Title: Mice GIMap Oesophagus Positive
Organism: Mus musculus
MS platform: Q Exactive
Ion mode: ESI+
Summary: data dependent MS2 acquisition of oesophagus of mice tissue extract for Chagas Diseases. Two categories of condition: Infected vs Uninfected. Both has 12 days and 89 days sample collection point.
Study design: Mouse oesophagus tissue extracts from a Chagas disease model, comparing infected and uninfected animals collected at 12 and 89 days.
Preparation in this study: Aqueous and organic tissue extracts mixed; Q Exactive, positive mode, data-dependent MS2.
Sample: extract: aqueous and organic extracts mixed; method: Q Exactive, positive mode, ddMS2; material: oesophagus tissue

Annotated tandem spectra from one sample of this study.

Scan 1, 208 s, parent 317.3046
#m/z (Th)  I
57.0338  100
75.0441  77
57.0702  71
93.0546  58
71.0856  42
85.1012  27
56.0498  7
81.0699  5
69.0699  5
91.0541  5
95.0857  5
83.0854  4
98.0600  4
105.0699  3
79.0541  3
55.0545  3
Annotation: [M+H]+ of C19H40O3. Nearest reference: MG O-16:0; the fit is partial.
Peak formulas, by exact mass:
- 57.0338: C3H5O+
- 57.0702: C4H9+
- 69.0699: C5H9+
- 71.0856: C5H11+
- 75.0441: C3H7O2+
- 85.1012: C6H13+
- 93.0546: C3H9O3+

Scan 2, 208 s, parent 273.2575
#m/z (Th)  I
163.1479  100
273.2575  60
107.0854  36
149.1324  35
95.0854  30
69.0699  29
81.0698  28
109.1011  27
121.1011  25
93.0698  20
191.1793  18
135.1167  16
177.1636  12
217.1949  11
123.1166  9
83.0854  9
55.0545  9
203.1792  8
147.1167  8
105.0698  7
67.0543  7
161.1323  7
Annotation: Ion formula C20H33+; adduct and structure open. Estimated probability 1.00.
Peak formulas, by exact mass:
- 55.0545: C4H7+
- 67.0543: C5H7+
- 69.0699: C5H9+
- 81.0698: C6H9+
- 83.0854: C6H11+
- 93.0698: C7H9+
- 95.0854: C7H11+
- 105.0698: C8H9+
- 107.0854: C8H11+
- 109.1011: C8H13+
- 121.1011: C9H13+
- 123.1166: C9H15+
- 135.1167: C10H15+
- 147.1167: C11H15+
- 149.1324: C11H17+
- 161.1323: C12H17+
- 163.1479: C12H19+
- 177.1636: C13H21+ loss of C7H12
- 191.1793: C14H23+ loss of C6H10
- 203.1792: C15H23+ loss of C5H10
- 217.1949: C16H25+ loss of C4H8
- 273.2575: C20H33+ (precursor)

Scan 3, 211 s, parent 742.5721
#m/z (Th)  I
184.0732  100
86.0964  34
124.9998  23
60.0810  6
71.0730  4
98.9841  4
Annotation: [M+H]+ of PC O-34:3, C42H80NO7P (rule-based lipid annotation).
Peak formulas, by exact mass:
- 60.0810: C3H10N+
- 86.0964: C5H12N+
- 124.9998: C2H6O4P+
- 184.0732: C5H15NO4P+

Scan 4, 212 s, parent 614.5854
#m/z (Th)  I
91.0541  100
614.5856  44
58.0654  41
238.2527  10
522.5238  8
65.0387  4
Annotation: Ion formula probably C41H76NO2+. Estimated probability 0.54.
Peak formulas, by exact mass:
- 58.0654: C3H8N+
- 65.0387: C5H5+
- 91.0541: C7H7+
- 238.2527: C16H32N+
- 522.5238: C34H68NO2+ loss of C7H8
- 614.5856: C41H76NO2+ (precursor)

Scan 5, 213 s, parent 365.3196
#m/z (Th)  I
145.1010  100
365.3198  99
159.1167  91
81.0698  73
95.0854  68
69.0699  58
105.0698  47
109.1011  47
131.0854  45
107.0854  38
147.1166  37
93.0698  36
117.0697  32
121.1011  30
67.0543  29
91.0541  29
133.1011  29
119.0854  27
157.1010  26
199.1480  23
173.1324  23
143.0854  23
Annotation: Ion formula C27H41+; adduct and structure open. Likely class: Steroids and steroid derivatives. Estimated probability 0.99.
Peak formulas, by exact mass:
- 67.0543: C5H7+
- 69.0699: C5H9+
- 81.0698: C6H9+
- 91.0541: C7H7+
- 93.0698: C7H9+
- 95.0854: C7H11+
- 105.0698: C8H9+
- 107.0854: C8H11+
- 109.1011: C8H13+
- 117.0697: C9H9+
- 119.0854: C9H11+
- 121.1011: C9H13+
- 131.0854: C10H11+
- 133.1011: C10H13+
- 143.0854: C11H11+
- 145.1010: C11H13+
- 147.1166: C11H15+
- 157.1010: C12H13+
- 159.1167: C12H15+
- 173.1324: C13H17+
- 199.1480: C15H19+
- 365.3198: C27H41+ (precursor)
Chance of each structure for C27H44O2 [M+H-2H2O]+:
- CC(C)=CCCC(C)C1CCC2C3C(O)C=C4CC(O)CCC4(C)C3CCC12C (0.09)
- cholesta-5,7-dien-3beta,25-diol, CC(CCCC(C)(C)O)C1CCC2C3=CC=C4CC(O)CCC4(C)C3CCC21C (0.04)
- something else (0.87)

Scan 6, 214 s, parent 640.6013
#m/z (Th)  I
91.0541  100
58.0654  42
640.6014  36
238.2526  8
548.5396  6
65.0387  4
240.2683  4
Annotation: Ion formula probably C43H78NO2+. Estimated probability 0.86.
Peak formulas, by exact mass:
- 58.0654: C3H8N+
- 65.0387: C5H5+
- 91.0541: C7H7+
- 238.2526: C16H32N+
- 548.5396: C36H70NO2+ loss of C7H8
- 640.6014: C43H78NO2+ (precursor)

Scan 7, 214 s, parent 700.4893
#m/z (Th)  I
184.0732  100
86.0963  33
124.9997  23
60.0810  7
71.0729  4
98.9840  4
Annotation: [M+H]+ of PC 30:3, C38H70NO8P (rule-based lipid annotation).
Peak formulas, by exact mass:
- 60.0810: C3H10N+
- 86.0963: C5H12N+
- 124.9997: C2H6O4P+
- 184.0732: C5H15NO4P+

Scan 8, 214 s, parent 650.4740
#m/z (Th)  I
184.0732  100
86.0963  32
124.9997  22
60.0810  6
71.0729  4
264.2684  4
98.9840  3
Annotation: phosphatidylcholine; PC 26:0; C34H68NO8P; [M+H]+.
Peak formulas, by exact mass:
- 60.0810: C3H10N+
- 86.0963: C5H12N+
- 124.9997: C2H6O4P+
- 184.0732: C5H15NO4P+

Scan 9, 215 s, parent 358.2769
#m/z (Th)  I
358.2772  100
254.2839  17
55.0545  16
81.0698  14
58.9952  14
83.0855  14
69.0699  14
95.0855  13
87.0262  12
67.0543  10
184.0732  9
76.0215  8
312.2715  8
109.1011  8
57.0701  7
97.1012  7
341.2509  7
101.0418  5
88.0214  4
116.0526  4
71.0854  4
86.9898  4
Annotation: Formula only (level 4): C20H39NO2S, [M+H]+.
Peak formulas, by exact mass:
- 55.0545: C4H7+
- 57.0701: C4H9+
- 58.9952: C2H3S+
- 67.0543: C5H7+
- 69.0699: C5H9+
- 71.0854: C5H11+
- 76.0215: C2H6NS+
- 81.0698: C6H9+
- 83.0855: C6H11+
- 86.9898: C3H3OS+
- 87.0262: C4H7S+
- 88.0214: C3H6NS+
- 95.0855: C7H11+
- 97.1012: C7H13+
- 101.0418: C5H9S+
- 109.1011: C8H13+
- 116.0526: C5H10NS+
- 254.2839: C17H36N+
- 312.2715: C19H38NS+ loss of CH2O2
- 341.2509: C20H37O2S+ loss of NH3
- 358.2772: C20H40NO2S+ (precursor)

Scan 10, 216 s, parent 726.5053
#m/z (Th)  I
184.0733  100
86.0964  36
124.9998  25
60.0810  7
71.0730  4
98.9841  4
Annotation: [M+H]+ of PC 32:4, C40H72NO8P (rule-based lipid annotation).
Peak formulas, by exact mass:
- 60.0810: C3H10N+
- 86.0964: C5H12N+
- 98.9841: H4O4P+
- 124.9998: C2H6O4P+
- 184.0733: C5H15NO4P+

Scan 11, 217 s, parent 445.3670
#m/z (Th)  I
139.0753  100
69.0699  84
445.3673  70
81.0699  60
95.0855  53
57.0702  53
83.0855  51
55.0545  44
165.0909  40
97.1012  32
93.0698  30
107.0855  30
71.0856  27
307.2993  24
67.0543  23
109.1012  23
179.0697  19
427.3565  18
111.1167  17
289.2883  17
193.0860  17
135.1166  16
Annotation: Ion formula C29H49O3+; adduct and structure open. Estimated probability 0.98.
Peak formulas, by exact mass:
- 55.0545: C4H7+
- 57.0702: C4H9+
- 67.0543: C5H7+
- 69.0699: C5H9+
- 71.0856: C5H11+
- 81.0699: C6H9+
- 83.0855: C6H11+
- 93.0698: C7H9+
- 95.0855: C7H11+
- 97.1012: C7H13+
- 107.0855: C8H11+
- 109.1012: C8H13+
- 111.1167: C8H15+
- 135.1166: C10H15+
- 139.0753: C8H11O2+
- 165.0909: C10H13O2+
- 179.0697: C10H11O3+
- 193.0860: C11H13O3+
- 289.2883: C21H37+
- 307.2993: C21H39O+
- 427.3565: C29H47O2+ loss of H2O
- 445.3673: C29H49O3+ (precursor)

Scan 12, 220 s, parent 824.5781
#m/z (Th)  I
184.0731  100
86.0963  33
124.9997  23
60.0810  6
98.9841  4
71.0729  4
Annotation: [M+H]+ of PC 38:5;O, C46H82NO9P. Estimated probability 0.94.
Peak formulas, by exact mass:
- 60.0810: C3H10N+
- 86.0963: C5H12N+
- 98.9841: H4O4P+
- 124.9997: C2H6O4P+
- 184.0731: C5H15NO4P+

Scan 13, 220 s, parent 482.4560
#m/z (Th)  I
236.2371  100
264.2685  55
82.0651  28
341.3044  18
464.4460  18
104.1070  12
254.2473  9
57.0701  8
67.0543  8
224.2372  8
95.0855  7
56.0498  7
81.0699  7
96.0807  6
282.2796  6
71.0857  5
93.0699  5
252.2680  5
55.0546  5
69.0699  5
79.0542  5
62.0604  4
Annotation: Lipid: Cer 30:1;O2 (C30H59NO3, [M+H]+).
Peak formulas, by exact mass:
- 55.0546: C4H7+
- 56.0498: C3H6N+
- 57.0701: C4H9+
- 62.0604: C2H8NO+
- 67.0543: C5H7+
- 69.0699: C5H9+
- 71.0857: C5H11+
- 79.0542: C6H7+
- 81.0699: C6H9+
- 82.0651: C5H8N+
- 93.0699: C7H9+
- 95.0855: C7H11+
- 96.0807: C6H10N+
- 224.2372: C15H30N+
- 236.2371: C16H30N+
- 252.2680: C17H34N+
- 254.2473: C16H32NO+
- 264.2685: C18H34N+
- 282.2796: C18H36NO+
- 341.3044: C21H41O3+
- 464.4460: C30H58NO2+ loss of H2O

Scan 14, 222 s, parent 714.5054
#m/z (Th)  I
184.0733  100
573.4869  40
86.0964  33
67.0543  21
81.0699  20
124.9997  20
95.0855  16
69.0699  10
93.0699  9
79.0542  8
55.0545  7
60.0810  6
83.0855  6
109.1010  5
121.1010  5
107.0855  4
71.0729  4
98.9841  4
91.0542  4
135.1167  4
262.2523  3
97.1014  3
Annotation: Ion formula C39H73NO8P+; adduct and structure open. Estimated probability 1.00.
Peak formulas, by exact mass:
- 55.0545: C4H7+
- 60.0810: C3H10N+
- 67.0543: C5H7+
- 69.0699: C5H9+
- 79.0542: C6H7+
- 81.0699: C6H9+
- 83.0855: C6H11+
- 86.0964: C5H12N+
- 93.0699: C7H9+
- 95.0855: C7H11+
- 107.0855: C8H11+
- 109.1010: C8H13+
- 121.1010: C9H13+
- 124.9997: C2H6O4P+
- 184.0733: C5H15NO4P+
- 573.4869: C37H65O4+

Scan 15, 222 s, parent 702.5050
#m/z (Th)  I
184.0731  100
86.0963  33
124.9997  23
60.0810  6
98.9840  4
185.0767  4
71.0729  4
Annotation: Level 3: PC 30:2 | C38H72NO8P | [M+H]+.
Peak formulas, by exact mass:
- 60.0810: C3H10N+
- 86.0963: C5H12N+
- 124.9997: C2H6O4P+
- 184.0731: C5H15NO4P+

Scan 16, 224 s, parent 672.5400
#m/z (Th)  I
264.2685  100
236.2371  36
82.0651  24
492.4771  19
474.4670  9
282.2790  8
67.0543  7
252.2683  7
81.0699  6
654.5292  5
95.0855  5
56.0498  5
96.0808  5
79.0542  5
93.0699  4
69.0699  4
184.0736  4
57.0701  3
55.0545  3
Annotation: [M+H]+ of HexCer 32:1;O2, C38H73NO8 (rule-based lipid annotation). Sum composition; the individual chains are not resolved.
Peak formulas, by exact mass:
- 56.0498: C3H6N+
- 67.0543: C5H7+
- 69.0699: C5H9+
- 79.0542: C6H7+
- 81.0699: C6H9+
- 82.0651: C5H8N+
- 93.0699: C7H9+
- 95.0855: C7H11+
- 96.0808: C6H10N+
- 236.2371: C16H30N+
- 252.2683: C17H34N+
- 264.2685: C18H34N+
- 282.2790: C18H36NO+
- 474.4670: C32H60NO+
- 492.4771: C32H62NO2+
- 654.5292: C38H72NO7+ loss of H2O

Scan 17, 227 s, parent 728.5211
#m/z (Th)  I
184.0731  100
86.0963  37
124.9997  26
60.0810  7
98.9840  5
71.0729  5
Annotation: Fragments are those of a phosphatidylcholine. Mass fits PC 32:3, C40H74NO8P, as [M+H]+.
Peak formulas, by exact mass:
- 60.0810: C3H10N+
- 86.0963: C5H12N+
- 98.9840: H4O4P+
- 124.9997: C2H6O4P+
- 184.0731: C5H15NO4P+

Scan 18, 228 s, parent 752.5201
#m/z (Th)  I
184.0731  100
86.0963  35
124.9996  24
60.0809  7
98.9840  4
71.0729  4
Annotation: phosphatidylcholine; PC 34:5; C42H74NO8P; [M+H]+.
Peak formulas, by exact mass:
- 60.0809: C3H10N+
- 86.0963: C5H12N+
- 98.9840: H4O4P+
- 124.9996: C2H6O4P+
- 184.0731: C5H15NO4P+

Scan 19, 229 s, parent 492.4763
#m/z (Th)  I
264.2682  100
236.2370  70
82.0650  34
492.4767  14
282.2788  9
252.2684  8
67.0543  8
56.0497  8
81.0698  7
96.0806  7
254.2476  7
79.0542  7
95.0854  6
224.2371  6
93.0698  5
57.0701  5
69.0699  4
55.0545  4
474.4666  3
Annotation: Ion formula C32H62NO2+; adduct and structure open. Likely class: Sphingolipids. Estimated probability 1.00.
Peak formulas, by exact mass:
- 55.0545: C4H7+
- 56.0497: C3H6N+
- 57.0701: C4H9+
- 67.0543: C5H7+
- 69.0699: C5H9+
- 79.0542: C6H7+
- 81.0698: C6H9+
- 82.0650: C5H8N+
- 93.0698: C7H9+
- 95.0854: C7H11+
- 96.0806: C6H10N+
- 224.2371: C15H30N+
- 236.2370: C16H30N+
- 252.2684: C17H34N+
- 254.2476: C16H32NO+
- 264.2682: C18H34N+
- 282.2788: C18H36NO+
- 492.4767: C32H62NO2+ (precursor)

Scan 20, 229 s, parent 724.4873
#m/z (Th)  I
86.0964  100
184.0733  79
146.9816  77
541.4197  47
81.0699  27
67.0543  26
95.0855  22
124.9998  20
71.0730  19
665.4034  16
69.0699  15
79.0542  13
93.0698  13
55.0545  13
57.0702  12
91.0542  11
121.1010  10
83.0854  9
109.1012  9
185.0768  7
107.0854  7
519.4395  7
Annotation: [M+Na]+ of PC 30:2, C38H72NO8P. Estimated probability 0.97.
Peak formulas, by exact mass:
- 55.0545: C4H7+
- 57.0702: C4H9+
- 67.0543: C5H7+
- 69.0699: C5H9+
- 79.0542: C6H7+
- 81.0699: C6H9+
- 83.0854: C6H11+
- 86.0964: C5H12N+
- 91.0542: C7H7+
- 93.0698: C7H9+
- 95.0855: C7H11+
- 107.0854: C8H11+
- 109.1012: C8H13+
- 121.1010: C9H13+
- 146.9816: C2H5NaO4P+

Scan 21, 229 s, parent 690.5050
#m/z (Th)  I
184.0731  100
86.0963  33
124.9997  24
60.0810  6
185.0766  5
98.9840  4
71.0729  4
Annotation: Fragments are those of a phosphatidylcholine. Mass fits PC 29:1, C37H72NO8P, as [M+H]+. Sum composition; the individual chains are not resolved.
Peak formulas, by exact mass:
- 60.0810: C3H10N+
- 86.0963: C5H12N+
- 98.9840: H4O4P+
- 124.9997: C2H6O4P+
- 184.0731: C5H15NO4P+

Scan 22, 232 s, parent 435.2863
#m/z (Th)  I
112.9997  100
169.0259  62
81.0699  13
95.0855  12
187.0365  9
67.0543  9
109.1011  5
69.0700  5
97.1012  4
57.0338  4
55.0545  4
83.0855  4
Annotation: C22H44O6P+; most likely C22H43O6P as [M+H]+. No structure assigned. Estimated probability 0.98.
Peak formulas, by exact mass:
- 55.0545: C4H7+
- 57.0338: C3H5O+
- 67.0543: C5H7+
- 69.0700: C5H9+
- 81.0699: C6H9+
- 95.0855: C7H11+
- 97.1012: C7H13+
- 109.1011: C8H13+
- 112.9997: CH6O4P+
- 169.0259: C4H10O5P+
- 187.0365: C4H12O6P+
Chance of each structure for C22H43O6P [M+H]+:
- CCCCCCCCC=CCCCCCCC=COCC(O)COP(=O)(O)OC (in silico) (0.15)
- something else (0.85)

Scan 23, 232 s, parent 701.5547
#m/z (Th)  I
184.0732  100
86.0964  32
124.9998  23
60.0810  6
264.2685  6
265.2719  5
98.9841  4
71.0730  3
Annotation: [M+H]+ of SM 34:2;O2, C39H77N2O6P. Estimated probability 0.98.
Peak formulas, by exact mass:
- 60.0810: C3H10N+
- 86.0964: C5H12N+
- 124.9998: C2H6O4P+
- 184.0732: C5H15NO4P+
- 264.2685: C18H34N+

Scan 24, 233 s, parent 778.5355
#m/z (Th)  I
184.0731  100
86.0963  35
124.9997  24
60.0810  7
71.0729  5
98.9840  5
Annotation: PC 36:6, C44H76NO8P, [M+H]+; phosphatidylcholine by its class-specific fragments.
Peak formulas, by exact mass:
- 60.0810: C3H10N+
- 86.0963: C5H12N+
- 98.9840: H4O4P+
- 124.9997: C2H6O4P+
- 184.0731: C5H15NO4P+

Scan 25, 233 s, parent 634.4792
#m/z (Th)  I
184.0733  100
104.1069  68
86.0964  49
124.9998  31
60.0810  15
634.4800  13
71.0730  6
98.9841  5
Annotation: C34H69NO7P+; most likely C34H68NO7P as [M+H]+. No structure assigned. Estimated probability 0.98.
Peak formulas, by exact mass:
- 60.0810: C3H10N+
- 86.0964: C5H12N+
- 98.9841: H4O4P+
- 104.1069: C5H14NO+
- 124.9998: C2H6O4P+
- 184.0733: C5H15NO4P+
- 634.4800: C34H69NO7P+ (precursor)
